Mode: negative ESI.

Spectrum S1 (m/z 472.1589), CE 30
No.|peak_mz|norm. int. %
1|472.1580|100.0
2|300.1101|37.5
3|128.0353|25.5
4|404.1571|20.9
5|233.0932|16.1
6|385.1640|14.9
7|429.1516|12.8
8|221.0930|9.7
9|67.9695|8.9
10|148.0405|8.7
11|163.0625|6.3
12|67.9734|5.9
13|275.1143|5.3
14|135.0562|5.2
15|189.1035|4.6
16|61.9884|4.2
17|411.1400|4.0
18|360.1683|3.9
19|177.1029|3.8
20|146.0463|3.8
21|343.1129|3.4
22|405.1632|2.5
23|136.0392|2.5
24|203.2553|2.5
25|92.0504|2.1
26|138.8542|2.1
Ion formula C20H22N7O7-; adduct and structure open. Likely class: Carboxylic acids and derivatives. It comes off at 265 s.
Peaks: 92.0504: C6H6N-; 128.0353: C5H6NO3-; 135.0562: C7H7N2O-; 148.0405: C8H6NO2-; 163.0625: C7H7N4O-; 177.1029: C10H13N2O-; 189.1035: C11H13N2O-; 221.0930: C11H13N2O3-; 233.0932: C12H13N2O3-; 300.1101: C14H14N5O3-; 360.1683: C17H22N5O4-; 404.1571: C18H22N5O6- (C2N2O lost); 429.1516: C19H21N6O6- (HNCO lost); 472.1580: C20H22N7O7- precursor

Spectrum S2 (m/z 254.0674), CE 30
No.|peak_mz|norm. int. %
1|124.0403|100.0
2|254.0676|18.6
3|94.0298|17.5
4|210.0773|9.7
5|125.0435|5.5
Ion C11H12NO6-, likely [M-H]- of C11H13NO6; structure open. It comes off at 265 s.
Peaks: 94.0298: C5H4NO-; 124.0403: C6H6NO2-; 210.0773: C10H12NO4- (CO2 lost); 254.0676: C11H12NO6- precursor
Chance of each structure for C11H13NO6 [M-H]-: O=Cc1ccc(CO)n1C(CCC(=O)O)C(=O)O (in silico) (0.19); 2-(3-hydroxy-2-methyl-4-oxo-1-pyridinyl)pentanedioic acid, Cc1c(O)c(=O)ccn1C(CCC(=O)O)C(=O)O (0.03); not listed (0.78)

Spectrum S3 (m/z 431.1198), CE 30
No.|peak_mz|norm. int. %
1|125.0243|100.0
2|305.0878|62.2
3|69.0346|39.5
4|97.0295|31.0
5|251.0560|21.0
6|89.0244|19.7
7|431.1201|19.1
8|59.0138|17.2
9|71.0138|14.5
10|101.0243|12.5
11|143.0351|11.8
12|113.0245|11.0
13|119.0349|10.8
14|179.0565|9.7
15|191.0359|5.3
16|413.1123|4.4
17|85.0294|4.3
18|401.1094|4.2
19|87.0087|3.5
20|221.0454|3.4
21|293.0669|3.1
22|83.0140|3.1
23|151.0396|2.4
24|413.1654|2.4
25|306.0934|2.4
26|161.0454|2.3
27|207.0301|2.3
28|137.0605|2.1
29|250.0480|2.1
Ion formula C18H23O12-; adduct and structure open. It comes off at 266 s.
Peaks: 59.0138: C2H3O2-; 69.0346: C4H5O-; 71.0138: C3H3O2-; 85.0294: C4H5O2-; 89.0244: C3H5O3-; 97.0295: C5H5O2-; 101.0243: C4H5O3-; 113.0245: C5H5O3-; 119.0349: C4H7O4-; 125.0243: C6H5O3-; 143.0351: C6H7O4-; 179.0565: C6H11O6-; 191.0359: C10H7O4-; 251.0560: C12H11O6-; 305.0878: C12H17O9-; 401.1094: C17H21O11- (CH2O lost); 431.1201: C18H23O12- precursor

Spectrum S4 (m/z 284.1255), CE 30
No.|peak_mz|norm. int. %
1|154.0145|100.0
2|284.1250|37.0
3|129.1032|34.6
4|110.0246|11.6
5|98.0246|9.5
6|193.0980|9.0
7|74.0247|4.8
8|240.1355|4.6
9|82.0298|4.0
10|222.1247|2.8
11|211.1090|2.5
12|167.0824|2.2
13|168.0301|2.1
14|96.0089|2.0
Ion formula probably C12H18N3O5-. Likely class: Carboxylic acids and derivatives. It comes off at 267 s.
Peaks: 74.0247: C2H4NO2-; 98.0246: C4H4NO2-; 110.0246: C5H4NO2-; 129.1032: C6H13N2O-; 154.0145: C6H4NO4-; 193.0980: C10H13N2O2- (C2H5NO3 lost); 240.1355: C11H18N3O3- (CO2 lost); 284.1250: C12H18N3O5- precursor

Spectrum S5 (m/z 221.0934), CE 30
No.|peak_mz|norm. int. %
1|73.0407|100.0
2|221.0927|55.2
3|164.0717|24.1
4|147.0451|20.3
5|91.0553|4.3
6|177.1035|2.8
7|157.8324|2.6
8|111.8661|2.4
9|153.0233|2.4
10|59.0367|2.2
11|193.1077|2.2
Ion formula C11H13N2O3-; adduct and structure open. Likely class: Carboxylic acids and derivatives. It comes off at 268 s.
Peaks: 73.0407: C2H5N2O-; 91.0553: C7H7-; 147.0451: C9H7O2- (C2H6N2O lost); 164.0717: C9H10NO2- (C2H3NO lost); 221.0927: C11H13N2O3- precursor

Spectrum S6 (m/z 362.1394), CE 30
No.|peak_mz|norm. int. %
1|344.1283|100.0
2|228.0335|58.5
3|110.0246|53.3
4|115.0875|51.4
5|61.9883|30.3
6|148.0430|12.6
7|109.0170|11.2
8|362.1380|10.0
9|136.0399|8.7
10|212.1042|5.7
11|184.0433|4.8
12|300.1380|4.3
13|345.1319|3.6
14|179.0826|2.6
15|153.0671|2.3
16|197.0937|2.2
Ion formula C14H24N3O6S-; adduct and structure open. Likely class: Polypeptides. It comes off at 269 s.
Peaks: 109.0170: C5H3NO2-•; 110.0246: C5H4NO2-; 115.0875: C5H11N2O-; 136.0399: C7H6NO2-; 148.0430: C5H10NO2S-; 184.0433: C8H10NO2S-; 212.1042: C9H14N3O3-; 228.0335: C9H10NO4S-; 300.1380: C13H22N3O3S- (CH2O3 lost); 344.1283: C14H22N3O5S- (H2O lost); 362.1380: C14H24N3O6S- precursor

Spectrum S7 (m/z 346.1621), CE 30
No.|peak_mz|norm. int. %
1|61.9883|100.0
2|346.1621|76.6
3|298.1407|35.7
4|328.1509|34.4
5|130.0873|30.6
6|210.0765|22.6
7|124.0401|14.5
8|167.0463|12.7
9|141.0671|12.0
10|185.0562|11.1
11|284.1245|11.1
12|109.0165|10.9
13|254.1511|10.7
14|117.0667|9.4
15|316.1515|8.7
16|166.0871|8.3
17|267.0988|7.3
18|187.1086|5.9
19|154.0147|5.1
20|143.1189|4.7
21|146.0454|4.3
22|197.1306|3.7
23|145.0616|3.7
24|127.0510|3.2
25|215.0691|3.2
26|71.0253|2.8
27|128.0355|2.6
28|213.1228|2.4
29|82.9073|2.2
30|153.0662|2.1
Ion formula C14H24N3O7-; adduct and structure open. It comes off at 269 s.
Peaks: 109.0165: C5H3NO2-•; 117.0667: C4H9N2O2-; 124.0401: C6H6NO2-; 130.0873: C6H12NO2-; 141.0671: C6H9N2O2-; 143.1189: C7H15N2O-; 146.0454: C5H8NO4-; 154.0147: C6H4NO4-; 166.0871: C9H12NO2-; 167.0463: C7H7N2O3-; 185.0562: C7H9N2O4-; 187.1086: C8H15N2O3-; 210.0765: C10H12NO4-; 254.1511: C12H20N3O3- (C2H4O4 lost); 267.0988: C12H15N2O5- (C2H9NO2 lost); 284.1245: C12H18N3O5- (C2H6O2 lost); 298.1407: C13H20N3O5- (CH4O2 lost); 316.1515: C13H22N3O6- (CH2O lost); 328.1509: C14H22N3O6- (H2O lost); 346.1621: C14H24N3O7- precursor

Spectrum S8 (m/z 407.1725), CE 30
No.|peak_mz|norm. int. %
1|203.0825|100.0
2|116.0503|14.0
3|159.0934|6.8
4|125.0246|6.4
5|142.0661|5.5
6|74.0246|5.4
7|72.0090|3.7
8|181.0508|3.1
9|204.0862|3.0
Ion formula C22H23N4O4-; adduct and structure open. It comes off at 271 s.
Peaks: 74.0246: C2H4NO2-; 116.0503: C8H6N-; 125.0246: C6H5O3-; 142.0661: C10H8N-; 159.0934: C10H11N2-; 203.0825: C11H11N2O2-

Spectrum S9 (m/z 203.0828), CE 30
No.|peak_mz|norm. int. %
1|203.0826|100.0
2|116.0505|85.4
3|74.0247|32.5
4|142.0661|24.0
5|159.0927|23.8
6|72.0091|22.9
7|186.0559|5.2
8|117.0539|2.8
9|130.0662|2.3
Neutral formula C11H12N2O2 ([M-H]-); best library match Tryptophan, SMILES NC(Cc1c[nH]c2ccccc12)C(=O)O. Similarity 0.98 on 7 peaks. It comes off at 272 s.
Peaks: 72.0091: C2H2NO2-; 74.0247: C2H4NO2- glycinate; 116.0505: C8H6N- (piece *c1c[nH]c2ccccc12); 130.0662: C9H8N- (piece *Cc1c[nH]c2ccccc12); 142.0661: C10H8N- (CH3NO2 lost); 159.0927: C10H11N2- (CO2 lost); 186.0559: C11H8NO2- (NH3 lost); 203.0826: C11H11N2O2- precursor

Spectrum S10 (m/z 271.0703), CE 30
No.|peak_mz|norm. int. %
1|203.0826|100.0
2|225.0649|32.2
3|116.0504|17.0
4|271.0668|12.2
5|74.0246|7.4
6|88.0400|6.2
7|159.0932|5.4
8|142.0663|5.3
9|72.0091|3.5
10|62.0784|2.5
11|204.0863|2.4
Ion formula C12H12N2NaO4-; adduct and structure open. Another ion of the same compound would help confirm this. It comes off at 273 s.
Peaks: 74.0246: C2H4NO2-; 88.0400: C3H6NO2-; 116.0504: C8H6N-; 142.0663: C10H8N-; 159.0932: C10H11N2-; 203.0826: C11H11N2O2- (CHNaO2 lost); 225.0649: C11H10N2NaO2- (CH2O2 lost); 271.0668: C12H12N2NaO4- precursor

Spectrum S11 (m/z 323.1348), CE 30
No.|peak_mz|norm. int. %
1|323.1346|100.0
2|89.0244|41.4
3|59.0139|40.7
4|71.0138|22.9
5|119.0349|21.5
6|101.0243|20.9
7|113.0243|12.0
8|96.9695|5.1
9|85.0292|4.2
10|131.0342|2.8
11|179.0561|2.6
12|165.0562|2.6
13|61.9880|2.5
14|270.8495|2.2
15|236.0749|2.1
Ion formula C13H23O9-; adduct and structure open. It comes off at 273 s.
Peaks: 59.0139: C2H3O2-; 71.0138: C3H3O2-; 85.0292: C4H5O2-; 89.0244: C3H5O3-; 101.0243: C4H5O3-; 113.0243: C5H5O3-; 119.0349: C4H7O4-; 131.0342: C5H7O4-; 165.0562: C9H9O3-; 179.0561: C6H11O6-; 323.1346: C13H23O9- precursor

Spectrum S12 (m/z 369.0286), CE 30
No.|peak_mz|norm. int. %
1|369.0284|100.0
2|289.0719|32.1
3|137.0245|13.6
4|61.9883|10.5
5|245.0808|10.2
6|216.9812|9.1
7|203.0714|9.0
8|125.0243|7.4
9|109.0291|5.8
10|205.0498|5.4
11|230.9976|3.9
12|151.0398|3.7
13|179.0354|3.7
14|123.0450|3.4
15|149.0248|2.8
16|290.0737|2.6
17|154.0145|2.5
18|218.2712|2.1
Ion formula C15H13O9S-; adduct and structure open. Likely class: Flavonoids. It comes off at 273 s.
Peaks: 109.0291: C6H5O2-; 123.0450: C7H7O2-; 125.0243: C6H5O3-; 137.0245: C7H5O3-; 149.0248: C8H5O3-; 151.0398: C8H7O3-; 179.0354: C9H7O4-; 203.0714: C12H11O3-; 205.0498: C11H9O4-; 216.9812: C7H5O6S-; 230.9976: C8H7O6S-; 289.0719: C15H13O6- (SO3 lost); 369.0284: C15H13O9S- precursor

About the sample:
Instrument: Thermo Scientific Q Exactive Plus
